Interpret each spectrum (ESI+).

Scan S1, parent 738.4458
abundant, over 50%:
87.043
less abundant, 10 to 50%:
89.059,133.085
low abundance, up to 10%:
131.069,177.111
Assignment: Likely formula C32H64O17 ([M+NH4]+, ion C32H68NO17+). Confidence 0.96. RT 5.1 min.
Annotated peaks: 133.085 = C6H13O3+; 131.069 = C6H11O3+; 89.059 = C4H9O2+; 87.043 = C4H7O2+
Candidates for C32H64O17 [M+NH4]+, with the chance of each: CC(=O)OCCOCCOCCOCCOCCOCCOCCOCCOCCOCCOCCOCCOCCOCCOCCO 44%; something else 56%

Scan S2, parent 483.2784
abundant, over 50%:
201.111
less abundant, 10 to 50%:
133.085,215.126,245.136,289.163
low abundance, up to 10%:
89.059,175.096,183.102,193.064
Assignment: Likely formula C22H42O11 ([M+H]+, ion C22H43O11+). Confidence 0.92. RT 5.3 min.
Annotated peaks: 289.163 = C14H25O6+ loss of C8H18O5; 245.136 = C12H21O5+; 215.126 = C11H19O4+; 201.111 = C10H17O4+; 193.064 = C14H9O+; 133.085 = C6H13O3+; 89.059 = C4H9O2+

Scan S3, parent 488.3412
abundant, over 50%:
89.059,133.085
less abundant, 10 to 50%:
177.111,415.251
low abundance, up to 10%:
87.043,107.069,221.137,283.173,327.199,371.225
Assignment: Likely formula C22H46O10 ([M+NH4]+, ion C22H50NO10+). Confidence 0.97. RT 5.5 min.
Annotated peaks: 415.251 = C18H39O10+ loss of C4H11N; 371.225 = C16H35O9+ loss of C6H15NO; 221.137 = C10H21O5+; 133.085 = C6H13O3+; 107.069 = C4H11O3+; 89.059 = C4H9O2+
Candidates for C22H46O10 [M+NH4]+, with the chance of each: CCCCC(O)COCCOCCOCCOCCOCCOCCOCCOCCO 17%; CC(C)CC(O)COCCOCCOCCOCCOCCOCCOCCOCCO 4%; CCC(C)C(O)COCCOCCOCCOCCOCCOCCOCCOCCO 4%; CCCCOCCOCCOCCOCCOCCOCCOCCOCCOCCO 4%; something else 71%

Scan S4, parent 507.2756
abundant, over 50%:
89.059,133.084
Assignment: Likely formula C22H44O11 ([M+Na]+, ion C22H44NaO11+). Another ion of the same compound would help confirm this. Confidence 0.91. RT 5.6 min.
Annotated peaks: 133.084 = C6H13O3+; 89.059 = C4H9O2+

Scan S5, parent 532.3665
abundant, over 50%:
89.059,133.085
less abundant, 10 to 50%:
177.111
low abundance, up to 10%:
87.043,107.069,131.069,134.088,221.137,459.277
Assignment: Likely formula C24H50O11 ([M+NH4]+, ion C24H54NO11+). Confidence 0.94. RT 5.6 min.
Annotated peaks: 459.277 = C20H43O11+ loss of C4H11N; 221.137 = C10H21O5+; 133.085 = C6H13O3+; 107.069 = C4H11O3+; 89.059 = C4H9O2+; 87.043 = C4H7O2+
Candidates for C24H50O11 [M+NH4]+, with the chance of each: CC(CO)OCC(C)OCC(C)OCC(C)OCCOCCOCCOCCOCCOCCO (in silico) 8%; CCCCOCCOCCOCCOCCOCCOCCOCCOCCOCCOCCO 8%; CCC(C)OCCOCCOCCOCCOCCOCCOCCOCCOCCOCCO 4%; something else 80%

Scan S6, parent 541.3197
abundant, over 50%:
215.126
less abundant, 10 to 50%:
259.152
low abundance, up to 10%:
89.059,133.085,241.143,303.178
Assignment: Likely formula C25H48O12 ([M+H]+, ion C25H49O12+). Confidence 0.95. RT 5.9 min.
Annotated peaks: 303.178 = C15H27O6+; 259.152 = C13H23O5+; 215.126 = C11H19O4+; 133.085 = C6H13O3+; 89.059 = C4H9O2+
Candidates for C25H48O12 [M+H]+, with the chance of each: O=C(CCCCCCCC(=O)OCCOCCOCCOCCO)OCCOCCOCCOCCO (in silico) 9%; O=C(O)CCCCCCCC(=O)OCCOCCOCCOCCOCCOCCOCCOCCO (in silico) 7%; something else 84%

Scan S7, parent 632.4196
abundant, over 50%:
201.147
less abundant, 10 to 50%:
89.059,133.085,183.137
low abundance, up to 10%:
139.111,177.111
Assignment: Likely formula C29H58O13 ([M+NH4]+, ion C29H62NO13+). Confidence 0.90. RT 6.2 min.
Annotated peaks: 201.147 = C11H21O3+; 183.137 = C11H19O2+; 139.111 = C9H15O+; 133.085 = C6H13O3+; 89.059 = C4H9O2+

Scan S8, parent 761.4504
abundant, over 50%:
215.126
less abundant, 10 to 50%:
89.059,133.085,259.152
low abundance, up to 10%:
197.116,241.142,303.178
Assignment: Composition C35H69O17+; not identified further. Confidence 0.94. RT 6.3 min.
Annotated peaks: 303.178 = C15H27O6+; 259.152 = C13H23O5+; 241.142 = C13H21O4+; 215.126 = C11H19O4+; 197.116 = C11H17O3+; 133.085 = C6H13O3+; 89.059 = C4H9O2+

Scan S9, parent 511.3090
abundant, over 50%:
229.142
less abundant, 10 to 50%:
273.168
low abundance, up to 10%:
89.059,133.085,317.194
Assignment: Likely formula C24H46O11 ([M+H]+, ion C24H47O11+). Confidence 0.95. RT 6.4 min.
Annotated peaks: 317.194 = C16H29O6+ loss of C8H18O5; 273.168 = C14H25O5+; 229.142 = C12H21O4+; 133.085 = C6H13O3+; 89.059 = C4H9O2+

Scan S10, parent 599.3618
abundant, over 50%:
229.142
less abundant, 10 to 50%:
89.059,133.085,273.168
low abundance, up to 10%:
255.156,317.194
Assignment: Composition C28H55O13+; not identified further. Confidence 0.94. RT 6.5 min.
Annotated peaks: 317.194 = C16H29O6+; 273.168 = C14H25O5+; 229.142 = C12H21O4+; 133.085 = C6H13O3+; 89.059 = C4H9O2+

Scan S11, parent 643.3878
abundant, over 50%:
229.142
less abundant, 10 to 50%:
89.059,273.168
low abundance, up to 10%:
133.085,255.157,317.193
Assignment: Composition C30H59O14+; not identified further. Confidence 0.99. RT 6.6 min.
Annotated peaks: 317.193 = C16H29O6+; 273.168 = C14H25O5+; 255.157 = C14H23O4+; 229.142 = C12H21O4+; 133.085 = C6H13O3+; 89.059 = C4H9O2+

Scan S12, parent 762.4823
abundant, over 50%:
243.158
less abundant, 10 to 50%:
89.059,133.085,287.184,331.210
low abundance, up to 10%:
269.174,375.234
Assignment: Likely formula C35H68O16 ([M+NH4]+, ion C35H72NO16+). Confidence 0.94. RT 7.1 min.
Annotated peaks: 331.210 = C17H31O6+; 287.184 = C15H27O5+; 269.174 = C15H25O4+; 243.158 = C13H23O4+; 133.085 = C6H13O3+; 89.059 = C4H9O2+
Candidates for C35H68O16 [M+NH4]+, with the chance of each: O=C(O)CCCCCCCCCC(=O)OCCOCCOCCOCCOCCOCCOCCOCCOCCOCCOCCOCCO (in silico) 19%; something else 81%

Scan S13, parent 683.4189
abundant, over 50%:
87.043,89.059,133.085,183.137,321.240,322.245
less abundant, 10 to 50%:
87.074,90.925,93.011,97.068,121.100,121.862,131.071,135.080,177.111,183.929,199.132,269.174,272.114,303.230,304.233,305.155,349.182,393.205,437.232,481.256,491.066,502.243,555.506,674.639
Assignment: Composition C33H63O14+; not identified further. Confidence 0.91. RT 7.6 min.
Annotated peaks: 349.182 = C16H29O8+; 321.240 = C20H33O3+; 303.230 = C20H31O2+; 199.132 = C11H19O3+; 183.137 = C11H19O2+; 135.080 = C9H11O+; 133.085 = C6H13O3+; 121.100 = C9H13+; 89.059 = C4H9O2+; 87.043 = C4H7O2+

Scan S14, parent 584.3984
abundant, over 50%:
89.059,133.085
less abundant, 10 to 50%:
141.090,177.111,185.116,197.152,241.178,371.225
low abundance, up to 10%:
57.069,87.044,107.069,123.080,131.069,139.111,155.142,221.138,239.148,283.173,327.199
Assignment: Likely formula C28H54O11 ([M+NH4]+, ion C28H58NO11+). Confidence 0.96. RT 7.6 min.
Annotated peaks: 371.225 = C16H35O9+; 327.199 = C14H31O8+; 283.173 = C12H27O7+; 241.178 = C14H25O3+; 197.152 = C12H21O2+; 185.116 = C10H17O3+; 141.090 = C8H13O2+; 139.111 = C9H15O+; 133.085 = C6H13O3+; 107.069 = C4H11O3+; 89.059 = C4H9O2+; 87.044 = C4H7O2+; 57.069 = C4H9+

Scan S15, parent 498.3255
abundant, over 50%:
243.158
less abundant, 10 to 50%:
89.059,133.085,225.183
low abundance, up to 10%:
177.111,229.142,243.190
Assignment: Likely formula C23H44O10 ([M+NH4]+, ion C23H48NO10+). Confidence 0.98. RT 7.6 min.
Annotated peaks: 243.158 = C13H23O4+; 229.142 = C12H21O4+; 225.183 = C14H25O2+; 133.085 = C6H13O3+; 89.059 = C4H9O2+
Candidates for C23H44O10 [M+NH4]+, with the chance of each: COC(=O)CCCCCCCCC(=O)OCCOCCOCCOCCOCCOCCO (in silico) 11%; something else 89%

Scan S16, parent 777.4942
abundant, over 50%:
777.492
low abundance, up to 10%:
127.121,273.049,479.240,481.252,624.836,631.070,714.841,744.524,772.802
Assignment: Unassigned. RT 8.4 min.

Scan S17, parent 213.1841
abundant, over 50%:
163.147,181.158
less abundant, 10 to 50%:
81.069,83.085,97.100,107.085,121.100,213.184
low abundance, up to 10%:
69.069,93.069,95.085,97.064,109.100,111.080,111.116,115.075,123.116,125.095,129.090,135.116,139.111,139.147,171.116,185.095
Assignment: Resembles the [M+H]+ spectrum of FA 14:1 methyl ester (m/z 241.2162); the precursor differs by -C2H4. Likely C13H24O2, observed as [M+H]+. Probably C2H4 fewer (chain two carbons shorter); the site is not known. The formula is firmer than the structure. RT 8.6 min.
Annotated peaks: 213.184 = precursor; 181.158 = C12H21O+ loss of CH4O; 163.147 = C12H19+ loss of CH6O2; 139.147 = C10H19+ loss of C3H6O2; 139.111 = C9H15O+ loss of C4H10O; 135.116 = C10H15+ loss of C3H10O2; 129.090 = C7H13O2+ loss of C6H12; 125.095 = C8H13O+ loss of C5H12O; 123.116 = C9H15+ loss of C4H10O2; 115.075 = C6H11O2+ loss of C7H14; 111.116 = C8H15+ loss of C5H10O2; 111.080 = C7H11O+ loss of C6H14O; 109.100 = C8H13+ loss of C5H12O2; 107.085 = C8H11+ loss of C5H14O2; 97.100 = C7H13+ loss of C6H12O2; 97.064 = C6H9O+ loss of C7H16O; 95.085 = C7H11+ loss of C6H14O2; 93.069 = C7H9+ loss of C6H16O2; 83.085 = C6H11+ loss of C7H14O2; 81.069 = C6H9+ loss of C7H16O2; 69.069 = C5H9+ loss of C8H16O2

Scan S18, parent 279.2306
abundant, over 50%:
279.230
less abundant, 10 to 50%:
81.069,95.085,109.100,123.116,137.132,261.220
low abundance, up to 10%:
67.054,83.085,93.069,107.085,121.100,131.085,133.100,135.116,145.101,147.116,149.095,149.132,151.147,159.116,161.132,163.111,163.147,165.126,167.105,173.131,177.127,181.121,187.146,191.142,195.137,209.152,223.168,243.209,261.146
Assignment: [M+H]+ of FA 18:3, C18H30O2; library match, given at the level the spectrum supports. Double-bond position and branching are not determined. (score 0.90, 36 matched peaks). RT 8.9 min.
Annotated peaks: 279.230 = precursor; 261.220 = C18H29O+ loss of H2O; 243.209 = C18H27+ loss of 2 H2O; 223.168 = C14H23O2+ loss of C4H8; 209.152 = C13H21O2+ loss of C5H10; 195.137 = C12H19O2+ loss of C6H12; 191.142 = C13H19O+ loss of C5H12O; 181.121 = C11H17O2+ loss of C7H14; 177.127 = C12H17O+ loss of C6H14O; 167.105 = C10H15O2+ loss of C8H16; 163.147 = C12H19+ loss of C6H12O2; 163.111 = C11H15O+ loss of C7H16O; 161.132 = C12H17+ loss of C6H14O2; 151.147 = C11H19+ loss of C7H12O2; 149.132 = C11H17+ loss of C7H14O2; 149.095 = C10H13O+ loss of C8H18O; 147.116 = C11H15+ loss of C7H16O2; 145.101 = C11H13+ loss of C7H18O2; 137.132 = C10H17+ loss of C8H14O2; 135.116 = C10H15+ loss of C8H16O2; 133.100 = C10H13+ loss of C8H18O2; 131.085 = C10H11+ loss of C8H20O2; 123.116 = C9H15+ loss of C9H16O2; 121.100 = C9H13+ loss of C9H18O2; 109.100 = C8H13+ loss of C10H18O2; 107.085 = C8H11+ loss of C10H20O2; 95.085 = C7H11+ loss of C11H20O2; 93.069 = C7H9+ loss of C11H22O2; 83.085 = C6H11+ loss of C12H20O2; 81.069 = C6H9+ loss of C12H22O2; 67.054 = C5H7+

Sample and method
Source given for the study: environmental samples
MS platform: LTQ Orbitrap Elite
Material: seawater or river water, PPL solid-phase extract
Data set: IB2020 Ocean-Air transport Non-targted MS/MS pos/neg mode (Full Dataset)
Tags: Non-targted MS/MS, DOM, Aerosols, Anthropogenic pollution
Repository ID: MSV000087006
